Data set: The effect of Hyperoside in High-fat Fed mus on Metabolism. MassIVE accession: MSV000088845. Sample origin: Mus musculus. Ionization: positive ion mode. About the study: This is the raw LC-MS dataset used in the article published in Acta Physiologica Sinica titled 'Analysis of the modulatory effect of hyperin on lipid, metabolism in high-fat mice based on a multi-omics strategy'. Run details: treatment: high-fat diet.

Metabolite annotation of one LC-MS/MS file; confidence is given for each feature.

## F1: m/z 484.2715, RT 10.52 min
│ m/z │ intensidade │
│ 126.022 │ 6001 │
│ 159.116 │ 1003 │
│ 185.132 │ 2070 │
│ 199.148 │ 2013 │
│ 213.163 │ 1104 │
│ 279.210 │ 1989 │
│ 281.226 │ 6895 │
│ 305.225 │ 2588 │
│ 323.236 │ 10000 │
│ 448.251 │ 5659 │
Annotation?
Composition C25H42NO6S+; not identified further. Likely class: Steroids and steroid derivatives.
Peak formulas, by exact mass: m/z 448.251 C25H38NO4S+ | m/z 323.236 C23H31O+ | m/z 305.225 C23H29+ | m/z 281.226 C21H29+ | m/z 213.163 C16H21+ | m/z 199.148 C15H19+ | m/z 185.132 C14H17+ | m/z 159.116 C12H15+ | m/z 126.022 C2H8NO3S+

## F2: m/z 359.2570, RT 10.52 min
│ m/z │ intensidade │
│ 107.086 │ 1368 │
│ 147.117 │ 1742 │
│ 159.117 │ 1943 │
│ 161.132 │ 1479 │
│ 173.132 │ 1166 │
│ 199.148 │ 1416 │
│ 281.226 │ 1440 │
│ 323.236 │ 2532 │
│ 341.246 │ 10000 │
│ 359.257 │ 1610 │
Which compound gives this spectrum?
Composition C23H35O3+; not identified further. Likely class: Steroids and steroid derivatives.
Peak formulas, by exact mass: m/z 359.257 C23H35O3+ (precursor) | m/z 341.246 C23H33O2+ | m/z 323.236 C23H31O+ | m/z 281.226 C21H29+ | m/z 199.148 C15H19+ | m/z 173.132 C13H17+ | m/z 161.132 C12H17+ | m/z 159.117 C12H15+ | m/z 147.117 C11H15+ | m/z 107.086 C8H11+

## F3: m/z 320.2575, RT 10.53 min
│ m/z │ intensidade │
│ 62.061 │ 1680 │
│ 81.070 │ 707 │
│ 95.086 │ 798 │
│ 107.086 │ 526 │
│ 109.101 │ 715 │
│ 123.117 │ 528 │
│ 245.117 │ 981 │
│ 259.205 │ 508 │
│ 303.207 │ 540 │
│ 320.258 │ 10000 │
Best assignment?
Lipid: NAE 18:4 (C20H33NO2, [M+H]+). The chain is known only by its carbons and double bonds.
Peak formulas, by exact mass: m/z 320.258 C20H34NO2+ (precursor) | m/z 259.205 C18H27O+ | m/z 123.117 C9H15+ | m/z 109.101 C8H13+ | m/z 107.086 C8H11+ | m/z 95.086 C7H11+ | m/z 81.070 C6H9+ | m/z 62.061 C2H8NO+
